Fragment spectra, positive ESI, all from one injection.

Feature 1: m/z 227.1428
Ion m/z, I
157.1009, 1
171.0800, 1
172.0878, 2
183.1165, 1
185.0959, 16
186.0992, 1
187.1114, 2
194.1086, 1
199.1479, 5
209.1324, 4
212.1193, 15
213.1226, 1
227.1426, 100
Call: Ion formula C16H19O+; adduct and structure open. Eluted at 378 s.
Peaks:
  227.1426 precursor
  212.1193 C15H16O+•
  209.1324 C16H17+ (loss of H2O)
  199.1479 C15H19+ (loss of CO)
  187.1114 C13H15O+ (loss of C3H4)
  185.0959 C13H13O+ (loss of C3H6)
  171.0800 C12H11O+ (loss of C4H8)
  157.1009 C12H13+ (loss of C4H6O)

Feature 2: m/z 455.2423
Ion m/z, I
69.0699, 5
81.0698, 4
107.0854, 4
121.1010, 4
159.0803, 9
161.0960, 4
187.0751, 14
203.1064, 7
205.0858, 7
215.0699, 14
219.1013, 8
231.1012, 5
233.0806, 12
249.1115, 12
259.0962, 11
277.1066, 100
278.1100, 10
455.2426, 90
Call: Ion formula C27H35O6+; adduct and structure open. Eluted at 349 s.
Peaks:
  455.2426 precursor
  277.1066 C15H17O5+
  259.0962 C15H15O4+
  249.1115 C14H17O4+
  233.0806 C13H13O4+
  231.1012 C14H15O3+
  219.1013 C13H15O3+
  215.0699 C13H11O3+
  205.0858 C12H13O3+
  203.1064 C13H15O2+
  187.0751 C12H11O2+
  161.0960 C11H13O+
  159.0803 C11H11O+
  121.1010 C9H13+
  107.0854 C8H11+
  81.0698 C6H9+
  69.0699 C5H9+

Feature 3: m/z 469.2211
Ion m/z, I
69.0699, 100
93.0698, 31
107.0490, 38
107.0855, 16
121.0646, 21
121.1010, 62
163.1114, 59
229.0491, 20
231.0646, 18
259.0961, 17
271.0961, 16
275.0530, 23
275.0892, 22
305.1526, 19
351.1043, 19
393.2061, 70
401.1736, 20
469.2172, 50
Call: No confident match or formula. Eluted at 372 s.

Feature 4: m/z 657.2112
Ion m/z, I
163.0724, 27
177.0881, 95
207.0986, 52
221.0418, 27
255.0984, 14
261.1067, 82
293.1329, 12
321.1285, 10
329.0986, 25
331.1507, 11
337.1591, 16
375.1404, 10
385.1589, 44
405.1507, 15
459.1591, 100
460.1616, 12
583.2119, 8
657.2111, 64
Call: Unknown. Eluted at 332 s.

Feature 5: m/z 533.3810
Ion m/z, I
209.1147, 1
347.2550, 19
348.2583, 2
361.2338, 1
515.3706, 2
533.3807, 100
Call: Likely formula C30H54O6 ([M+Na]+, ion C30H54NaO6+). Class: Prenol lipids. Eluted at 332 s.
Peaks:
  533.3807 precursor
  515.3706 C30H52NaO5+ (loss of H2O)
  361.2338 C20H34NaO4+
  347.2550 C20H36NaO3+

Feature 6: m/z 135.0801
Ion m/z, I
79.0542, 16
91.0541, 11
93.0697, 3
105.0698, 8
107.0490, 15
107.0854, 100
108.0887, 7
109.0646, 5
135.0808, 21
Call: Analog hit: 4-Phenyl-3-buten-2-one | CC(=O)C=Cc1ccccc1 | [M+H]+ | delta -12.0000 | -C. Formula C9H10O, [M+H]+. The formula is firmer than the structure. Eluted at 344 s.
Peaks:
  135.0808 precursor
  109.0646 C7H9O+ (loss of C2H2)
  107.0854 C8H11+ (loss of CO)
  107.0490 C7H7O+ (loss of C2H4)
  105.0698 C8H9+ (loss of CH2O)
  93.0697 C7H9+ (loss of C2H2O)
  91.0541 C7H7+ (loss of C2H4O)
  79.0542 C6H7+ (loss of C3H4O)

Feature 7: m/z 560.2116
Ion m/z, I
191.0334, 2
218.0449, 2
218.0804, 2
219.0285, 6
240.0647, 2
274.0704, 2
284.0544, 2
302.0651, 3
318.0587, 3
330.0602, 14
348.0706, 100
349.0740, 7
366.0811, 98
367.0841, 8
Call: Unknown. Eluted at 362 s.

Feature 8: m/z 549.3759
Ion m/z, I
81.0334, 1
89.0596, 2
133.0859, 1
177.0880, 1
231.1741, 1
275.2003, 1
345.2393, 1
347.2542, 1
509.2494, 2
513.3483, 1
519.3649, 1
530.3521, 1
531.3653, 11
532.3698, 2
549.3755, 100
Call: Likely formula C30H54O7 ([M+Na]+, ion C30H54NaO7+). Eluted at 316 s.
Peaks:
  549.3755 precursor
  531.3653 C30H52NaO6+ (loss of H2O)
  519.3649 C29H52NaO6+ (loss of CH2O)
  347.2542 C20H36NaO3+
  345.2393 C20H34NaO3+
  275.2003 C18H27O2+
  231.1741 C16H23O+
  177.0880 C9H14NaO2+
  81.0334 C5H5O+
Structure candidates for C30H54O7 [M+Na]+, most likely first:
  0.04 CC(=CCCC=C(C)CC(O)C(O)C1(C)CCC(C(C)(C)O)O1)CCC(O)C1(C)CCC(C(C)(C)O)O1 (in silico)
  0.04 CC(C)C(CCC(C)C1CC(O)C2C1(C)CCC1C2(O)CC(O)C2(O)CC(O)CCC12C)C(O)C(C)O
  0.03 CC(=CCCC(C)(O)C(O)CCC(C)=CCCC=C(C)CC(O)C(O)C(C)(O)CCC=C(C)CO)CO (in silico)
  0.89 other

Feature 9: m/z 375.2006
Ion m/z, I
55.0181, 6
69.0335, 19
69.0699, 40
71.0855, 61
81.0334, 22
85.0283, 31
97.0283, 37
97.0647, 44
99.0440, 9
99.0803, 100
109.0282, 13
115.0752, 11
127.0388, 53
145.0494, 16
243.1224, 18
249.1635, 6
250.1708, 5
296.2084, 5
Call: Ion formula C18H31O8+; adduct and structure open. Class: Saccharolipids. Eluted at 429 s.
Peaks:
  243.1224 C12H19O5+
  145.0494 C6H9O4+
  127.0388 C6H7O3+
  115.0752 C6H11O2+
  109.0282 C6H5O2+
  99.0803 C6H11O+
  99.0440 C5H7O2+
  97.0647 C6H9O+
  97.0283 C5H5O2+
  85.0283 C4H5O2+
  81.0334 C5H5O+
  71.0855 C5H11+
  69.0699 C5H9+
  69.0335 C4H5O+
  55.0181 C3H3O+

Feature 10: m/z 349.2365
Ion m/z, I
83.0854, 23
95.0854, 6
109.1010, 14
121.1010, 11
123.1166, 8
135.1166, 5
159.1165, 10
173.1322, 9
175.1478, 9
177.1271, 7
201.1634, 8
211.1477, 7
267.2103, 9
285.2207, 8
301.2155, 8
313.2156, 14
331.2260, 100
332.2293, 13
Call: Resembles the [M+H-H2O]+ spectrum of aphidicolin (CC1(CO)C(O)CCC2(C)C1CCC1CC3CC12CCC3(O)CO, m/z 321.2424); the precursor differs by +CO. That gives C21H33O4+. Treat the relationship as a lead only. Eluted at 374 s.
Peaks:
  331.2260 C21H31O3+ (loss of H2O)
  313.2156 C21H29O2+ (loss of 2 H2O)
  301.2155 C20H29O2+ (loss of CH4O2)
  285.2207 C20H29O+ (loss of CH2O2 + H2O)
  267.2103 C20H27+ (loss of CH6O4)
  201.1634 C15H21+
  177.1271 C12H17O+
  175.1478 C13H19+
  173.1322 C13H17+
  159.1165 C12H15+
  135.1166 C10H15+
  123.1166 C9H15+
  121.1010 C9H13+
  109.1010 C8H13+
  95.0854 C7H11+

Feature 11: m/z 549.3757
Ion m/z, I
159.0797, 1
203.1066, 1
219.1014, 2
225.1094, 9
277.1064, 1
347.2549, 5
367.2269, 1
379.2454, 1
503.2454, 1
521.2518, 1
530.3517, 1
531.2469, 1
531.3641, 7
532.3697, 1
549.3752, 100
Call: Tentative composition C30H54NaO7+. Eluted at 340 s.
Peaks:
  549.3752 precursor
  531.3641 C30H52NaO6+ (loss of H2O)
  379.2454 C20H36NaO5+
  347.2549 C20H36NaO3+
  225.1094 C10H18NaO4+
  219.1014 C13H15O3+
  203.1066 C13H15O2+
  159.0797 C11H11O+

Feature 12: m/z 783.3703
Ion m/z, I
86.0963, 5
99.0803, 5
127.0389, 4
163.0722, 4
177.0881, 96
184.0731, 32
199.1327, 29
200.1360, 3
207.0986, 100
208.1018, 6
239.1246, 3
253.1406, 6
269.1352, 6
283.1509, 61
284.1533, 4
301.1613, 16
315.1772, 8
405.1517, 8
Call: No annotation. Eluted at 358 s.

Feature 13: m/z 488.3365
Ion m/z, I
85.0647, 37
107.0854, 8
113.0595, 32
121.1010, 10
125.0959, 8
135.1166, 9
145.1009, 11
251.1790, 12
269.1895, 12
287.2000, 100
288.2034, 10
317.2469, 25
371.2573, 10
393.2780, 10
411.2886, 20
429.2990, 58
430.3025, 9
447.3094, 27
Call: Ion formula C29H46NO5+; adduct and structure open. Another ion of the same compound would help confirm this. Eluted at 328 s.
Peaks:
  447.3094 C27H43O5+ (loss of C2H3N)
  429.2990 C27H41O4+ (loss of C2H5NO)
  411.2886 C27H39O3+ (loss of C2H7NO2)
  393.2780 C27H37O2+ (loss of C2H9NO3)
  371.2573 C24H35O3+
  317.2469 C21H33O2+
  287.2000 C19H27O2+
  269.1895 C19H25O+
  251.1790 C19H23+
  145.1009 C11H13+
  135.1166 C10H15+
  125.0959 C8H13O+
  121.1010 C9H13+
  113.0595 C6H9O2+
  107.0854 C8H11+
  85.0647 C5H9O+

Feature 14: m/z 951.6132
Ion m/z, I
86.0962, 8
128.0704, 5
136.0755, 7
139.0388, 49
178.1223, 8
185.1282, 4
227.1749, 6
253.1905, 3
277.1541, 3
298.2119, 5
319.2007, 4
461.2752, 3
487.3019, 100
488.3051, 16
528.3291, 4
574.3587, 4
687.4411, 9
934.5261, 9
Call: Ion formula C54H88NaO12+; adduct and structure open. Another ion of the same compound would help confirm this. Eluted at 329 s.
Peaks:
  687.4411 C38H64NaO9+
  487.3019 C27H44NaO6+
  139.0388 C7H7O3+

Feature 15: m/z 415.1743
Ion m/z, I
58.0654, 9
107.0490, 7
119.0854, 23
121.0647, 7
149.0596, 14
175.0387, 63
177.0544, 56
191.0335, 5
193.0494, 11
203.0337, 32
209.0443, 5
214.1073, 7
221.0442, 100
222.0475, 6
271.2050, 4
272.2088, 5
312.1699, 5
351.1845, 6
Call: Ion formula C23H27O7+; adduct and structure open. Eluted at 402 s.
Peaks:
  221.0442 C11H9O5+
  209.0443 C10H9O5+
  203.0337 C11H7O4+
  193.0494 C10H9O4+
  191.0335 C10H7O4+
  177.0544 C10H9O3+
  175.0387 C10H7O3+
  149.0596 C9H9O2+
  121.0647 C8H9O+
  119.0854 C9H11+
  107.0490 C7H7O+

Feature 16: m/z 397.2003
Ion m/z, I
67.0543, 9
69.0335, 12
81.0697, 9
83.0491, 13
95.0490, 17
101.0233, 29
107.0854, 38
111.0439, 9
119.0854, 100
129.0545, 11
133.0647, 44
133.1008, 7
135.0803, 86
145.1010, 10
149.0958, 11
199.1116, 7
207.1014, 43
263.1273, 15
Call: Tentative composition C24H29O5+. Eluted at 421 s.
Peaks:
  263.1273 C15H19O4+
  207.1014 C12H15O3+
  199.1116 C14H15O+
  149.0958 C10H13O+
  145.1010 C11H13+
  135.0803 C9H11O+
  133.1008 C10H13+
  133.0647 C9H9O+
  129.0545 C6H9O3+
  119.0854 C9H11+
  111.0439 C6H7O2+
  107.0854 C8H11+
  101.0233 C4H5O3+
  95.0490 C6H7O+
  83.0491 C5H7O+
  81.0697 C6H9+
  69.0335 C4H5O+
  67.0543 C5H7+

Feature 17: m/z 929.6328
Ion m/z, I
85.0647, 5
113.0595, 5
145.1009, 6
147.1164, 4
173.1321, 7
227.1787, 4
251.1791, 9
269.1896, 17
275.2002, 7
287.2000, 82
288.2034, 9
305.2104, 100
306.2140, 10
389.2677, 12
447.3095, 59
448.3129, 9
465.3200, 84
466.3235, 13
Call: Ion formula C54H89O12+; adduct and structure open. Class: Steroids and steroid derivatives. Eluted at 328 s.
Peaks:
  465.3200 C27H45O6+
  447.3095 C27H43O5+
  389.2677 C24H37O4+
  305.2104 C19H29O3+
  287.2000 C19H27O2+
  275.2002 C18H27O2+
  269.1896 C19H25O+
  251.1791 C19H23+
  227.1787 C17H23+
  173.1321 C13H17+
  145.1009 C11H13+
  113.0595 C6H9O2+
  85.0647 C5H9O+

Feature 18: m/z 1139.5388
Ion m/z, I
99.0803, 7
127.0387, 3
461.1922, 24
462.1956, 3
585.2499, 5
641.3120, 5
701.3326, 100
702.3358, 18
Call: Unknown. Eluted at 372 s.

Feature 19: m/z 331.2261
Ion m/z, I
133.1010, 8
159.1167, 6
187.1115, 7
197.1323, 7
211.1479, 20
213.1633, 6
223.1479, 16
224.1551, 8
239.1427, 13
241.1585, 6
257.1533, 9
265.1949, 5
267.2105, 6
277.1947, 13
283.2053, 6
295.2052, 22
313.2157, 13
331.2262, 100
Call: Level 3: related to the [M+H-2H2O]+ ion of 1beta-Hydroxycholic acid, CC(CCC(=O)O)C1CCC2C3C(O)CC4CC(O)CC(O)C4(C)C3CC(O)C12C, with -C3H6O (-58.0419 Da). That gives C21H31O3+. The link is tentative. Eluted at 379 s.
Peaks:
  331.2262 precursor
  313.2157 C21H29O2+ (loss of H2O)
  295.2052 C21H27O+ (loss of 2 H2O)
  277.1947 C21H25+ (loss of 3 H2O)
  241.1585 C17H21O+ (loss of C4H10O2)
  213.1633 C16H21+
  211.1479 C16H19+
  197.1323 C15H17+
  187.1115 C13H15O+
  159.1167 C12H15+
  133.1010 C10H13+

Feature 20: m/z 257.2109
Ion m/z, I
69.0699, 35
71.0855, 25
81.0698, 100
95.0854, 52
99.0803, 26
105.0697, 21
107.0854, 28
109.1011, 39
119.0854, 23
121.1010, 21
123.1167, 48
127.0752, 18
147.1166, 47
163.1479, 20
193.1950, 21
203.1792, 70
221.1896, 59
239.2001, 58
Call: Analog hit: 16-hydroxypalmitic acid | O=C(O)CCCCCCCCCCCCCCCO | [M+H]+ | delta -16.0313 | -CH4. That gives C15H28O3 ([M+H]+). Treat the relationship as a lead only. Eluted at 319 s.
Peaks:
  239.2001 C15H27O2+ (loss of H2O)
  221.1896 C15H25O+ (loss of 2 H2O)
  203.1792 C15H23+ (loss of 3 H2O)
  163.1479 C12H19+ (loss of C3H10O3)
  127.0752 C7H11O2+
  123.1167 C9H15+
  121.1010 C9H13+
  119.0854 C9H11+
  109.1011 C8H13+
  107.0854 C8H11+
  105.0697 C8H9+
  99.0803 C6H11O+
  95.0854 C7H11+
  81.0698 C6H9+
  71.0855 C5H11+
  69.0699 C5H9+

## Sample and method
Organism or sample type: Alternaria
MS platform: Q Exactive
Extract: ethyl acetate
Method: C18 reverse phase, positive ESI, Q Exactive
Material: fungal culture extract
Time: 3 weeks
Title: Chemical and Genetic Fungal Diversity
Keywords: LCMS, ALTERNARIA
Accession: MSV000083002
